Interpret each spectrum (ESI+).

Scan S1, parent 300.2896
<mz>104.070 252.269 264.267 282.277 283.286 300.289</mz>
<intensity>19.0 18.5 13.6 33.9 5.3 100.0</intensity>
<ion>"C4H10NO2+" "C17H34N+ (loss of CH4O2)" "C18H34N+ (loss of 2 H2O)" "C18H36NO+ (loss of H2O)" "" "C18H38NO2+ (precursor)"</ion>
Interpretation: Ion C18H38NO2+, likely [M+H]+ of C18H37NO2; structure open. Confidence 0.82. RT 444 s.

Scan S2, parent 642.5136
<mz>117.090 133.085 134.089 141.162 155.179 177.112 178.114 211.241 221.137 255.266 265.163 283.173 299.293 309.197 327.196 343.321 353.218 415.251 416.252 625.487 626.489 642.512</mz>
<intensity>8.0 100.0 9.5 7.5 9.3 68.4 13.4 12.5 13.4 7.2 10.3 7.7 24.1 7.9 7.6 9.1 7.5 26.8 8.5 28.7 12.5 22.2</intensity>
<ion>"C6H13O2+" "" "" "C10H21+" "C11H23+" "" "" "C15H31+" "" "C17H35O+" "C12H25O6+" "C12H27O7+" "C19H39O2+" "" "" "C21H43O3+" "C16H33O8+" "C18H39O10+" "" "C33H69O10+ (loss of NH3)" "" "C33H72NO10+ (precursor)"</ion>
Interpretation: Ion C33H72NO10+, likely [M+NH4]+ of C33H68O10; structure open. Confidence 0.99. RT 599 s.
Chance of each structure for C33H68O10 [M+NH4]+: CCCCCCCCCCCCCCCOCCOCCOCCOCCOCCOCCOCCOCCOCCO, p=0.45; other, p=0.55

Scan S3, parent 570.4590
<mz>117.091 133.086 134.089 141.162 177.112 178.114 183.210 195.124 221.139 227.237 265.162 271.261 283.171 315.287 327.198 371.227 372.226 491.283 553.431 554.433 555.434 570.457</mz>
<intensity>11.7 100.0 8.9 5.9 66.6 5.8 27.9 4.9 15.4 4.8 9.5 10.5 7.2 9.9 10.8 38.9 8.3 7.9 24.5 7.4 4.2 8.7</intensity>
<ion>"C6H13O2+" "" "" "C10H21+" "" "" "C13H27+" "C8H19O5+" "" "C15H31O+" "C12H25O6+" "C17H35O2+" "" "" "C14H31O8+" "C16H35O9+" "C15H34NO9+" "" "C29H61O9+ (loss of NH3)" "" "" "C29H64NO9+ (precursor)"</ion>
Interpretation: Ion C29H64NO9+, likely [M+NH4]+ of C29H60O9; structure open. Confidence 1.00. RT 548 s.
Chance of each structure for C29H60O9 [M+NH4]+: CCCCCCCCCCCCCOCCOCCOCCOCCOCCOCCOCCOCCO, p=0.28; CC(C)CCCCCCCCCCOCCOCCOCCOCCOCCOCCOCCOCCO, p=0.10; other, p=0.62

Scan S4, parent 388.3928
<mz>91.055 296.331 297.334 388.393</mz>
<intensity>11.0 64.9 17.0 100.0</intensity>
<ion>"C7H7+" "C20H42N+ (loss of C7H8)" "" "C27H50N+ (precursor)"</ion>
Interpretation: N-Benzyldimethylstearyl ammonium, CCCCCCCCCCCCCCCCCC[N+](C)(C)Cc1ccccc1 or a close isomer (C27H50N, [M]+). Confidence 0.94. RT 593 s.
Chance of each structure for C27H50N [M]+: N-Benzyldimethylstearyl ammonium, CCCCCCCCCCCCCCCCCC[N+](C)(C)Cc1ccccc1, p=0.94; other, p=0.06

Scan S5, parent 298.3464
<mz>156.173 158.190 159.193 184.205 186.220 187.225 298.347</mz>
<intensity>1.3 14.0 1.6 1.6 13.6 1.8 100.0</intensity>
<ion>"C10H22N+" "C10H24N+" "" "C12H26N+" "C12H28N+" "" "C20H44N+ (precursor)"</ion>
Interpretation: The ion is C20H44N+. Class: Organonitrogen compounds. Confidence 1.00. RT 485 s.

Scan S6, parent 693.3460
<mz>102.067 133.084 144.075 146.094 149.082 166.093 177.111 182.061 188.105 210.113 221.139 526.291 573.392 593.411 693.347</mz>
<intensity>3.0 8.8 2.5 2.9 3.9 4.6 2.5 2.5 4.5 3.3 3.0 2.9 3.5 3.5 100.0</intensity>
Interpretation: Unknown. RT 466 s.

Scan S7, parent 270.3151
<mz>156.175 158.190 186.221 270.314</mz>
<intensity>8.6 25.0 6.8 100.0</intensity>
<ion>"C10H22N+" "C10H24N+" "C12H28N+ (loss of C6H12)" "C18H40N+ (precursor)"</ion>
Interpretation: The ion is C18H40N+. Confidence 0.99. RT 445 s.

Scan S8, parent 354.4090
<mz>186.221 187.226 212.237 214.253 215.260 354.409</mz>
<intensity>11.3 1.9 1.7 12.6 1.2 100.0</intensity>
<ion>"C12H28N+" "" "C14H30N+" "C14H32N+" "" "C24H52N+ (precursor)"</ion>
Interpretation: The ion is C24H52N+. Confidence 1.00. RT 568 s.

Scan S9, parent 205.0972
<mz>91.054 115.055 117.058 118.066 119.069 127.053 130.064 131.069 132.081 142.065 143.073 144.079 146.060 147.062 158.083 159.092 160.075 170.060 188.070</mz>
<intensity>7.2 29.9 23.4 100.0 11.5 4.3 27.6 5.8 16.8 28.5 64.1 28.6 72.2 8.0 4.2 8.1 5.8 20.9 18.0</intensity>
<ion>"C7H7+" "C9H7+ (loss of C2H6N2O2)" "" "C8H8N+ (loss of C3H5NO2)" "" "C10H7+ (loss of CH6N2O2)" "C9H8N+ indolylmethyl (quinolinium)" "" "C9H10N+ (loss of C2H3NO2)" "C10H8N+ (loss of CH5NO2)" "" "" "C9H8NO+ (loss of C2H5NO)" "" "" "C10H11N2+ tryptophan immonium" "" "C11H8NO+ (loss of H2O + NH3)" "C11H10NO2+ (loss of NH3)"</ion>
Interpretation: Level 2: Tryptophan | C11H12N2O2 | [M+H]+ | NC(Cc1c[nH]c2ccccc12)C(=O)O. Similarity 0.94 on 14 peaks. RT 159 s.

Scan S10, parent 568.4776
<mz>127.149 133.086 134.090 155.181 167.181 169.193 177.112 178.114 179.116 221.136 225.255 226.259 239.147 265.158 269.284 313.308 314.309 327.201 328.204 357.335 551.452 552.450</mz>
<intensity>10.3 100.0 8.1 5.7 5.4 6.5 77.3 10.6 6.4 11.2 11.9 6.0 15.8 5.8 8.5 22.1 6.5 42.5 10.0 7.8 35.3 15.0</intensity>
<ion>"C9H19+" "" "" "C11H23+" "C12H23+" "C12H25+" "" "" "" "" "C16H33+" "" "C10H23O6+" "" "C18H37O+" "" "" "C14H31O8+" "" "" "C30H63O8+ (loss of NH3)" "C29H62NO8+ (loss of CH4)"</ion>
Interpretation: Ion C30H66NO8+, likely [M+NH4]+ of C30H62O8; structure open. Class: Organooxygen compounds. Confidence 0.98. RT 629 s.
Chance of each structure for C30H62O8 [M+NH4]+: CCCCCCCCCCCCCCCCOCCOCCOCCOCCOCCOCCOCCO, p=0.48; other, p=0.52

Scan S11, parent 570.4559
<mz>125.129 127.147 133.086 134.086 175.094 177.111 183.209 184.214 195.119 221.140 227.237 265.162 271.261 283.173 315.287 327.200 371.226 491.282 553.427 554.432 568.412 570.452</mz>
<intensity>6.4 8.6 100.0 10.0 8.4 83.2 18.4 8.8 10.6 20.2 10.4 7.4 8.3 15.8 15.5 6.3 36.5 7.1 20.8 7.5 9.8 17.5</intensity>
<ion>"" "C9H19+" "" "" "C8H15O4+" "" "C13H27+" "" "C15H15+" "" "C15H31O+" "" "C17H35O2+" "C12H27O7+" "" "C14H31O8+" "C16H35O9+" "" "C29H61O9+ (loss of NH3)" "" "" "C29H64NO9+ (precursor)"</ion>
Interpretation: Ion C29H64NO9+, likely [M+NH4]+ of C29H60O9; structure open. Confidence 0.98. RT 546 s.
Chance of each structure for C29H60O9 [M+NH4]+: CCCCCCCCCCCCCOCCOCCOCCOCCOCCOCCOCCOCCO, p=0.28; CC(C)CCCCCCCCCCOCCOCCOCCOCCOCCOCCOCCOCCO, p=0.10; other, p=0.62

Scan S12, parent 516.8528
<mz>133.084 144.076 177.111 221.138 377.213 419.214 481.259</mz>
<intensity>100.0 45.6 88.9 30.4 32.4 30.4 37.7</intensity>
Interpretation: Unassigned. RT 532 s.

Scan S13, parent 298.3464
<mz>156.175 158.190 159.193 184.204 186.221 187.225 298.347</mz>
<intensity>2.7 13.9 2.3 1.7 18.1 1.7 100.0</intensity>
<ion>"C10H22N+" "C10H24N+" "" "C12H26N+" "C12H28N+" "" "C20H44N+ (precursor)"</ion>
Interpretation: The ion is C20H44N+. Confidence 1.00. RT 488 s.

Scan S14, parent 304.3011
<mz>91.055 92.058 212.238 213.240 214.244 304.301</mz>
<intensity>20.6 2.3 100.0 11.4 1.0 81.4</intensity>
<ion>"C7H7+" "" "C14H30N+ (loss of C7H8)" "" "" "C21H38N+ (precursor)"</ion>
Interpretation: Benzododecinium, CCCCCCCCCCCC[N+](C)(C)Cc1ccccc1 or a close isomer (C21H38N, [M]+). Class: Benzene and substituted derivatives. Confidence 0.97. RT 456 s.
Chance of each structure for C21H38N [M]+: Benzododecinium, CCCCCCCCCCCC[N+](C)(C)Cc1ccccc1, p=0.97; other, p=0.03

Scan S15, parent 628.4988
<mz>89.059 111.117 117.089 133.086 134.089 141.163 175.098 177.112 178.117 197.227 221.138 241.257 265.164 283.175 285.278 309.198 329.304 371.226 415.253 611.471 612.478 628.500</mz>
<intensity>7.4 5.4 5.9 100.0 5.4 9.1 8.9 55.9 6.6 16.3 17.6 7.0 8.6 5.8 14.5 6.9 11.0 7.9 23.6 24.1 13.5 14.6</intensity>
<ion>"C4H9O2+" "C8H15+" "C6H13O2+" "" "" "C10H21+" "" "" "" "C14H29+" "" "" "C12H25O6+" "C12H27O7+" "C18H37O2+" "" "C20H41O3+" "C16H35O9+" "C18H39O10+" "C32H67O10+ (loss of NH3)" "" "C32H70NO10+ (precursor)"</ion>
Interpretation: Ion C32H70NO10+, likely [M+NH4]+ of C32H66O10; structure open. Confidence 0.99. RT 572 s.
Chance of each structure for C32H66O10 [M+NH4]+: CCCCCCCCCCCCCCOCCOCCOCCOCCOCCOCCOCCOCCOCCO, p=0.49; other, p=0.51

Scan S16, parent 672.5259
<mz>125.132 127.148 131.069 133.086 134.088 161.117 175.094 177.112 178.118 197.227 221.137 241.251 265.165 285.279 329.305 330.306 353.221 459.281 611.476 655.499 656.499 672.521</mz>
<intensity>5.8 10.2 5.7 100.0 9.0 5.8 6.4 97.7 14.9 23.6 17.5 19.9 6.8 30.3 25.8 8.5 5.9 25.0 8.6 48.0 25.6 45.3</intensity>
<ion>"C9H17+" "C9H19+" "C6H11O3+" "" "" "C8H17O3+" "C8H15O4+" "" "" "C14H29+" "" "C16H33O+" "C12H25O6+" "C18H37O2+" "C20H41O3+" "" "" "C20H43O11+" "C32H67O10+ (loss of C2H7NO)" "C34H71O11+ (loss of NH3)" "C33H70NO11+ (loss of CH4)" "C34H74NO11+ (precursor)"</ion>
Interpretation: The ion is C34H74NO11+. Confidence 0.99. RT 570 s.

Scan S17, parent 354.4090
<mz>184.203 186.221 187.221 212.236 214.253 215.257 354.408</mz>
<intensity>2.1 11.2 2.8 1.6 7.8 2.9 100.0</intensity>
<ion>"" "C12H28N+" "" "C14H30N+" "C14H32N+" "" "C24H52N+ (precursor)"</ion>
Interpretation: The ion is C24H52N+. Confidence 1.00. RT 571 s.

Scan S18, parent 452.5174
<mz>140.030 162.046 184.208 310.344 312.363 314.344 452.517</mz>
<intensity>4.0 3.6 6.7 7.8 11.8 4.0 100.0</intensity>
<ion>"" "" "" "C21H44N+" "C21H46N+" "" "C31H66N+ (precursor)"</ion>
Interpretation: Ion C31H66N+, likely [M]+ of C31H66N; structure open. Class: Organonitrogen compounds. Confidence 0.93. RT 667 s.
Chance of each structure for C31H66N [M]+: tris-decyl(methyl)azanium, CCCCCCCCCC[N+](C)(CCCCCCCCCC)CCCCCCCCCC, p=0.47; decyl-dimethyl-nonadecylazanium, CCCCCCCCCCCCCCCCCCC[N+](C)(C)CCCCCCCCCC, p=0.05; other, p=0.48

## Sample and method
Organism listed for the study: Homo sapiens
Mass spectrometer: maXis
Run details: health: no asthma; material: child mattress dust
Dataset: Mattress Dust
Tags: asthma
